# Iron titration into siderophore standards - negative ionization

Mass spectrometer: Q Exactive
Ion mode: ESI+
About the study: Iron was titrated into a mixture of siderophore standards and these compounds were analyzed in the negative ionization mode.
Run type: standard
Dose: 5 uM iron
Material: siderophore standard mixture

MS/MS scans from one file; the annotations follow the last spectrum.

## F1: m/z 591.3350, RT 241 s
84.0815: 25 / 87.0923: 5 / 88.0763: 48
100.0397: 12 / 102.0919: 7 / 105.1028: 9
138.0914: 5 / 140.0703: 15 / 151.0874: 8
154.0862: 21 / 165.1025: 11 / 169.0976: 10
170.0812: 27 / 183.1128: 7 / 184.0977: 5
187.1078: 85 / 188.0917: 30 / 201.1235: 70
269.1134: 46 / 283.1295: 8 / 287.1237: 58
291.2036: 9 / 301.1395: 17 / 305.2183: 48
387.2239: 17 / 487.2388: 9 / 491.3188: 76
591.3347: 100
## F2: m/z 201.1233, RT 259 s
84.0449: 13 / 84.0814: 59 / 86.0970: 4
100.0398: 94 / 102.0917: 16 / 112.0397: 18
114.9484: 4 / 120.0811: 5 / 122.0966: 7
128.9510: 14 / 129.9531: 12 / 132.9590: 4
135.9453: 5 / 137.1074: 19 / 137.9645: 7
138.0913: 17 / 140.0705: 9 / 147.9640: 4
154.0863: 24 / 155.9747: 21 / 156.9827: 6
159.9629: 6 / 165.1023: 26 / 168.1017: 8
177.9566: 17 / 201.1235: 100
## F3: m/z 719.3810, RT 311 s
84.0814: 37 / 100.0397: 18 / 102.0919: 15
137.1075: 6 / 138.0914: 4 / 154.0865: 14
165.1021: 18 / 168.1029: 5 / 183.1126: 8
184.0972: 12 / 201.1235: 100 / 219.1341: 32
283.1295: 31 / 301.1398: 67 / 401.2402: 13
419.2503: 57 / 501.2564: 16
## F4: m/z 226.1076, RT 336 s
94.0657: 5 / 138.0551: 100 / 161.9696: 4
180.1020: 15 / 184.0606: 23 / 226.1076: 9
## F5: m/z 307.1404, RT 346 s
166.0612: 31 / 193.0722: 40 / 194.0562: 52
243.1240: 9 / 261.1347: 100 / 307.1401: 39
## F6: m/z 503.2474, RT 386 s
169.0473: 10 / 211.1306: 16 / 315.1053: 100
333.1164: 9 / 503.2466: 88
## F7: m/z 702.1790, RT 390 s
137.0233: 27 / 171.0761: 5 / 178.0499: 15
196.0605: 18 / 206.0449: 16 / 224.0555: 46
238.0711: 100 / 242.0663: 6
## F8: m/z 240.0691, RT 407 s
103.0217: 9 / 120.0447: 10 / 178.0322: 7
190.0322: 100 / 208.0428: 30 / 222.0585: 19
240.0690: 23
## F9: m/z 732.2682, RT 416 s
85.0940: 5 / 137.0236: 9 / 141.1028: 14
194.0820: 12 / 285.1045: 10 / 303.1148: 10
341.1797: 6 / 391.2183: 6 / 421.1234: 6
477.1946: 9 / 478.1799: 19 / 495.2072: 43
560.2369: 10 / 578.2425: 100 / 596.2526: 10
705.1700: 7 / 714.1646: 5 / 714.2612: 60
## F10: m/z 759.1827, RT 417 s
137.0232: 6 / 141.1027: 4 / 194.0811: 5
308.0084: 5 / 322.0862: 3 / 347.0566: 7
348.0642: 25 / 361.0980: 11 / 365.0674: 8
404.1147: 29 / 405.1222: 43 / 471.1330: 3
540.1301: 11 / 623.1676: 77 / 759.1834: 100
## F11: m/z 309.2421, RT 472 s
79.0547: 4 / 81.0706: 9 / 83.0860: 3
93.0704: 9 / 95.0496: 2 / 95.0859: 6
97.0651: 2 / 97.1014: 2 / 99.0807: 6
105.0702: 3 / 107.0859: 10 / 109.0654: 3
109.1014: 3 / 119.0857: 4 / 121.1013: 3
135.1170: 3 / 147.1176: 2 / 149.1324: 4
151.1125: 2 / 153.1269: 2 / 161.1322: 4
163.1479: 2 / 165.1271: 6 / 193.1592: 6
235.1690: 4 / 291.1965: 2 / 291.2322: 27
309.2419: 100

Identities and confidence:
F1 (591.3350): Fragment formulas: 491.3188 C21H43N6O7+, 187.1078 C8H15N2O3+. The ion is C25H47N6O10+.
F2 (201.1233): The ion is C9H17N2O3+.
F3 (719.3810): Fragments: 419.2503 C18H35N4O7+, 201.1235 C9H17N2O3+. Likely formula C31H54N6O13 ([M+H]+, ion C31H55N6O13+). Likely class: Fatty Acyls.
Candidates for C31H54N6O13 [M+H]+, with the chance of each: O=C(O)CCC(=O)NCCCCCN(O)C(=O)CCC(=O)NCCCCCN(O)C(=O)CCC(=O)NCCCCCN(O)C(=O)CCC(=O)O (in silico): 16%; not listed: 84%
F4 (226.1076): Fragment formulas: 184.0606 C8H10NO4+, 138.0551 C7H8NO2+. The ion is C11H16NO4+.
F5 (307.1404): Peaks explained: 261.1347 C13H17N4O2+, 194.0562 C8H8N3O3+, 193.0722 C8H9N4O2+. Likely formula C14H18N4O4 ([M+H]+, ion C14H19N4O4+).
Candidates for C14H18N4O4 [M+H]+, with the chance of each: CCC(C)C(NC(=O)c1cc(C)c2c(=O)[nH][nH]c2n1)C(=O)O (in silico): 14%; not listed: 86%
F6 (503.2474): Likely formula C22H40O11 ([M+Na]+, ion C22H40NaO11+).
Candidates for C22H40O11 [M+Na]+, with the chance of each: CCCCCCCC(CC(=O)O)OC1OC(C)C(O)C(OC2OC(C)C(O)C(O)C2O)C1O: 13%; CCCCCCCC(CC(=O)O)OC1OC(C)C(O)C(O)C1OC1OC(C)C(O)C(O)C1O: 12%; not listed: 75%
F7 (702.1790): Peaks explained: 238.0711 C11H12NO5+, 224.0555 C10H10NO5+. Likely formula C31H31N3O16 ([M+H]+, ion C31H32N3O16+). Likely class: Benzene and substituted derivatives.
Candidates for C31H31N3O16 [M+H]+, with the chance of each: COC(=O)C(COC(=O)C(COC(=O)C(CO)NC(=O)c1cccc(O)c1O)NC(=O)c1cccc(O)c1O)NC(=O)c1cccc(O)c1O (in silico): 22%; not listed: 78%
F8 (240.0691): Main product ions: 222.0585 C11H12NO2S+, 208.0428 C10H10NO2S+, 190.0322 C10H8NOS+, 120.0447 C7H6NO+. Likely formula C11H13NO3S ([M+H]+, ion C11H14NO3S+).
Candidates for C11H13NO3S [M+H]+, with the chance of each: COC(O)C1CSC(c2ccccc2O)=N1 (in silico): 9%; COCC1(O)CSC(c2ccccc2O)=N1 (in silico): 4%; COC1(CO)CSC(c2ccccc2O)=N1 (in silico): 3%; COC1SC(c2ccccc2O)=NC1CO (in silico): 3%; not listed: 81%
F9 (732.2682): Fragments: 714.2612 C34H38F2N5O10+, 141.1028 C7H13N2O+. Best formula C34H39F2N5O11 as [M+H]+; not identified further.
F10 (759.1827): Formula C22H39N4O23P ([M+H]+), rings plus double bonds: 6. No structure assigned.
F11 (309.2421): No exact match. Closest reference: b-Caryophyllene oxide, C=C1CCC2OC2(C)CCC2C1CC2(C)C ([M+H]+ 221.1900), shifted by +88.0524 (+C4H8O2). Likely C19H32O3, observed as [M+H]+. The link is tentative.
